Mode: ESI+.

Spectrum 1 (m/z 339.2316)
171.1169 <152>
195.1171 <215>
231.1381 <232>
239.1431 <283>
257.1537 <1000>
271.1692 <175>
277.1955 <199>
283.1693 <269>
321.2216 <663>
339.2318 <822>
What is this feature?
Tentative composition C23H31O2+. RT 6.2 min.
Peaks: 171.1169 C13H15+ (C10H16O2 lost); 195.1171 C15H15+ (C8H16O2 lost); 231.1381 C15H19O2+ (C8H12 lost); 239.1431 C17H19O+ (C6H12O lost); 257.1537 C17H21O2+ (C6H10 lost); 271.1692 C18H23O2+ (C5H8 lost); 277.1955 C21H25+ (C2H6O2 lost); 283.1693 C19H23O2+ (C4H8 lost); 321.2216 C23H29O+ (H2O lost); 339.2318 C23H31O2+ (precursor)

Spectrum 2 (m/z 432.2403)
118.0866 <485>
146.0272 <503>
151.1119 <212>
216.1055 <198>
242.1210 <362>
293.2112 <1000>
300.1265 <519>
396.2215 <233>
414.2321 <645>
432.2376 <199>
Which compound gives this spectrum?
Ion C21H38NO6S+, likely [M+H]+ of C21H37NO6S; structure open. RT 6.1 min.
Peaks: 118.0866 C5H12NO2+; 146.0272 C5H8NO2S+; 151.1119 C10H15O+; 216.1055 C10H18NO2S+; 242.1210 C12H20NO2S+ (C9H18O4 lost); 293.2112 C18H29O3+ (C3H9NO3S lost); 300.1265 C14H22NO4S+ (C7H16O2 lost); 396.2215 C21H34NO4S+ (2 H2O lost); 414.2321 C21H36NO5S+ (H2O lost); 432.2376 C21H38NO6S+ (precursor)

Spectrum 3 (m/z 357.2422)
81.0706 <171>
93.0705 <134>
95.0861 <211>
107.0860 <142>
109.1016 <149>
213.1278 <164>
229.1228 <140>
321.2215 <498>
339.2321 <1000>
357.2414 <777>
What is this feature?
Composition C23H33O3+; not identified further. Likely class: Steroids and steroid derivatives. RT 6.2 min.
Peaks: 81.0706 C6H9+; 93.0705 C7H9+; 95.0861 C7H11+; 107.0860 C8H11+; 109.1016 C8H13+; 213.1278 C15H17O+ (C8H16O2 lost); 229.1228 C15H17O2+ (C8H16O lost); 321.2215 C23H29O+ (2 H2O lost); 339.2321 C23H31O2+ (H2O lost); 357.2414 C23H33O3+ (precursor)

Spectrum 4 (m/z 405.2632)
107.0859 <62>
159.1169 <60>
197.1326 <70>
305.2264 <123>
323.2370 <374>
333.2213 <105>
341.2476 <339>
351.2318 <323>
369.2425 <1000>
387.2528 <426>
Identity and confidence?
[M+H]+ of 3a-7,12-diketo-cholanic-acid (C24H36O5); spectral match. CC(CCC(=O)O)C1CCC2C3C(=O)CC4CC(O)CCC4(C)C3CC(=O)C12C Regioisomers cannot be ruled out by MS2. Belongs to Steroids and steroid derivatives. RT 6.1 min.
Peaks: 107.0859 C8H11+; 159.1169 C12H15+; 197.1326 C15H17+; 305.2264 C23H29+ (CH8O5 lost); 323.2370 C23H31O+ (CH6O4 lost); 333.2213 C24H29O+ (H8O4 lost); 341.2476 C23H33O2+ (CH2O2 + H2O lost); 351.2318 C24H31O2+ (3 H2O lost); 369.2425 C24H33O3+ (2 H2O lost); 387.2528 C24H35O4+ (H2O lost)

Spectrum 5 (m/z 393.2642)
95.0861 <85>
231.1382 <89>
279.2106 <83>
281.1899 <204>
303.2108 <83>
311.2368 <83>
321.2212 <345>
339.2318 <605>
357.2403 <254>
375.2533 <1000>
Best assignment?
Ion C23H37O5+, likely [M+H]+ of C23H36O5; structure open. RT 6.2 min.
Possible structures for C23H36O5 [M+H]+ (probability): 0.17 CC(CC(=O)O)C1CCC2C3C(=O)CC4CC(O)CCC4(C)C3CC(O)C12C; 0.12 20,22-dihydrodigoxigenin, CC12CCC(O)CC1CCC1C2CC(O)C2(C)C(C3COC(=O)C3)CCC12O; 0.71 none of these
Peaks: 95.0861 C7H11+; 231.1382 C15H19O2+ (C8H18O3 lost); 279.2106 C21H27+ (C2H10O5 lost); 281.1899 C20H25O+ (C3H12O4 lost); 303.2108 C23H27+ (H10O5 lost); 311.2368 C22H31O+ (CH6O4 lost); 321.2212 C23H29O+ (H8O4 lost); 339.2318 C23H31O2+ (3 H2O lost); 375.2533 C23H35O4+ (H2O lost)

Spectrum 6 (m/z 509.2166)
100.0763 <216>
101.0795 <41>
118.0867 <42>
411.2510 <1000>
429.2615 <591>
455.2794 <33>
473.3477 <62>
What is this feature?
Ion C24H38NaO8S+, likely [M+Na]+ of C24H38O8S; structure open. Likely class: Steroids and steroid derivatives. RT 6.2 min.
Possible structures for C24H38O8S [M+Na]+ (probability): 0.06 CC(CCC(=O)O)C1CCC2C3C(OS(=O)(=O)O)CC4CC(=O)CCC4(C)C3CC(O)C12C; 0.04 CC(CCC(=O)O)C1CCC2C3C(O)C=C4CC(OS(=O)(=O)O)CCC4(C)C3CC(O)C12C (in silico); 0.90 none of these
Peaks: 411.2510 C24H36NaO4+ (H2O4S lost); 429.2615 C24H38NaO5+ (SO3 lost)

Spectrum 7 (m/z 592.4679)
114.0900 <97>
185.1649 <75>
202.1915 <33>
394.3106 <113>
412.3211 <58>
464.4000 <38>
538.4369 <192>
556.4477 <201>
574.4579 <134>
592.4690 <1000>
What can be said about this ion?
Ion C34H62N3O5+, likely [M+H]+ of C34H61N3O5; structure open. Likely class: Steroids and steroid derivatives. RT 6.2 min.
Possible structures for C34H61N3O5 [M+H]+ (probability): 0.21 CCCC(=O)N(CCCN)CCCNC(=O)CCC(C)C1CCC2C3C(O)CC4CC(O)CCC4(C)C3CC(O)C12C; 0.79 none of these
Peaks: 185.1649 C10H21N2O+; 202.1915 C10H24N3O+; 394.3106 C24H42O4+•; 464.4000 C31H50N3+ (C3H12O5 lost); 538.4369 C34H56N3O2+ (3 H2O lost); 556.4477 C34H58N3O3+ (2 H2O lost); 574.4579 C34H60N3O4+ (H2O lost); 592.4690 C34H62N3O5+ (precursor)

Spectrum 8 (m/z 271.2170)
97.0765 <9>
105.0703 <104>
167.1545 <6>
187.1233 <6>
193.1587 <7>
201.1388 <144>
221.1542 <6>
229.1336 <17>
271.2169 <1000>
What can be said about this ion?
Composition C18H27N2+; not identified further. Likely class: Azoles. RT 6.2 min.
Peaks: 97.0765 C5H9N2+ (C13H18 lost); 105.0703 C8H9+ (C10H18N2 lost); 167.1545 C10H19N2+ (C8H8 lost); 201.1388 C13H17N2+ (C5H10 lost); 271.2169 C18H27N2+ (precursor)

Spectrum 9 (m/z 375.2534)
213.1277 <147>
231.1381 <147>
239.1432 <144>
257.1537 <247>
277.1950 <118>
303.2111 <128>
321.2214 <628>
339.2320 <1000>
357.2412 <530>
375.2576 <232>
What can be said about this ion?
Composition C23H35O4+; not identified further. Likely class: Steroids and steroid derivatives. RT 6.2 min.
Possible structures (probability): 0.40 CC(CC(=O)O)C1CCC2C3C(=O)CC4CC(O)CCC4(C)C3CC(O)C12C as [M+H-H2O]+; 0.07 CC12CCC(O)CC1CCC1C2CC(O)C2(C)C(C3=CC(=O)OC3)CCC12 as [M+H]+; 0.04 Digitoxigenin, CC12CCC(O)CC1CCC1C2CCC2(C)C(C3=CC(=O)OC3)CCC12O as [M+H]+; 0.03 CC12CCC(O)CC1CC(=O)C1C2CC(O)C2(C)C(CCCC(=O)O)CCC12 as [M+H-H2O]+; 0.46 none of these
Peaks: 213.1277 C15H17O+ (C8H18O3 lost); 231.1381 C15H19O2+ (C8H16O2 lost); 257.1537 C17H21O2+ (C6H14O2 lost); 277.1950 C21H25+ (C2H10O4 lost); 303.2111 C23H27+ (H8O4 lost); 321.2214 C23H29O+ (3 H2O lost); 339.2320 C23H31O2+ (2 H2O lost); 375.2576 C23H35O4+ (precursor)

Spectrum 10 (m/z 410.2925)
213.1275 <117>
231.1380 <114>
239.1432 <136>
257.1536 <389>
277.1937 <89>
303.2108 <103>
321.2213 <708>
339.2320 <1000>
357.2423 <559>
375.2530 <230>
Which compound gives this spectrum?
Ion C23H40NO5+, likely [M+NH4]+ of C23H36O5; structure open. RT 6.2 min.
Possible structures for C23H36O5 [M+NH4]+ (probability): 0.48 CC(CC(=O)O)C1CCC2C3C(=O)CC4CC(O)CCC4(C)C3CC(O)C12C; 0.05 CC12CCC(O)CC1CC(=O)C1C2CC(O)C2(C)C(CCCC(=O)O)CCC12; 0.04 CC(CCC(=O)O)C1CCC2C3C(O)CC4CC(O)CCC4(C)C3CC3OC312; 0.43 none of these
Peaks: 213.1275 C15H17O+ (C8H23NO4 lost); 321.2213 C23H29O+ (H11NO4 lost); 339.2320 C23H31O2+ (H9NO3 lost); 357.2423 C23H33O3+ (2 H2O + NH3 lost); 375.2530 C23H35O4+ (H2O + NH3 lost)

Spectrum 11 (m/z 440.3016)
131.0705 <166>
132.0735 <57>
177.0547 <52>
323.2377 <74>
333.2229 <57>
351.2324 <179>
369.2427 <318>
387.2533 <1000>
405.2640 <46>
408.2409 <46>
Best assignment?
Ion C24H42NO6+, likely [M+NH4]+ of C24H38O6; structure open. RT 6.1 min.
Possible structures for C24H38O6 [M+NH4]+ (probability): 0.09 CC(CCC(=O)O)C1CCC2C3C(O)CC4CC(O)CCC4(C)C3C(=O)C(O)C12C; 0.06 CC(CCC(=O)O)C1CCC2C3C(O)CC4CC(O)CCC4(C)C3CC(=O)OC12C; 0.04 CC(CCC(=O)O)C1CCC2C3C(O)C(=O)C4CC(O)CCC4(C)C3CC(O)C12C; 0.03 CC(CC(O)C(=O)O)C1CCC2C3C(O)CC4CC(=O)CCC4(C)C3CC(O)C12C (in silico); 0.03 CC(CCC(=O)O)C1CCC2C3C(O)CC4CC(O)CCC4(C)C3(O)CC(=O)C12C; 0.75 none of these
Peaks: 131.0705 C6H11O3+; 177.0547 C10H9O3+; 323.2377 C23H31O+ (CH11NO5 lost); 351.2324 C24H31O2+ (H11NO4 lost); 369.2427 C24H33O3+ (H9NO3 lost); 387.2533 C24H35O4+ (2 H2O + NH3 lost); 405.2640 C24H37O5+ (H2O + NH3 lost)

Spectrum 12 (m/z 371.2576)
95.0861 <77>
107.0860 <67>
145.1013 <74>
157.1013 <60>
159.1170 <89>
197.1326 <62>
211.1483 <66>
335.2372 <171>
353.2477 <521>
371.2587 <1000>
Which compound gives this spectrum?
Composition C24H35O3+; not identified further. Likely class: Steroids and steroid derivatives. Possibly formed in the source. RT 6.2 min.
Peaks: 95.0861 C7H11+; 107.0860 C8H11+; 145.1013 C11H13+; 157.1013 C12H13+; 159.1170 C12H15+; 197.1326 C15H17+ (C9H18O3 lost); 211.1483 C16H19+ (C8H16O3 lost); 335.2372 C24H31O+ (2 H2O lost); 353.2477 C24H33O2+ (H2O lost); 371.2587 C24H35O3+ (precursor)

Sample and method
Organism: Mus musculus
MS platform: Q Exactive
Preparation in this study: Extraction with Phree phospholipid removal kit; LC-MS/MS on Q Exactive.
Study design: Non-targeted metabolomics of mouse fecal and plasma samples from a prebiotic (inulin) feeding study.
Extract: Phree phospholipid removal kit
Material: feces
Treatment: inulin prebiotic
Title: Plasma and Fecal Samples
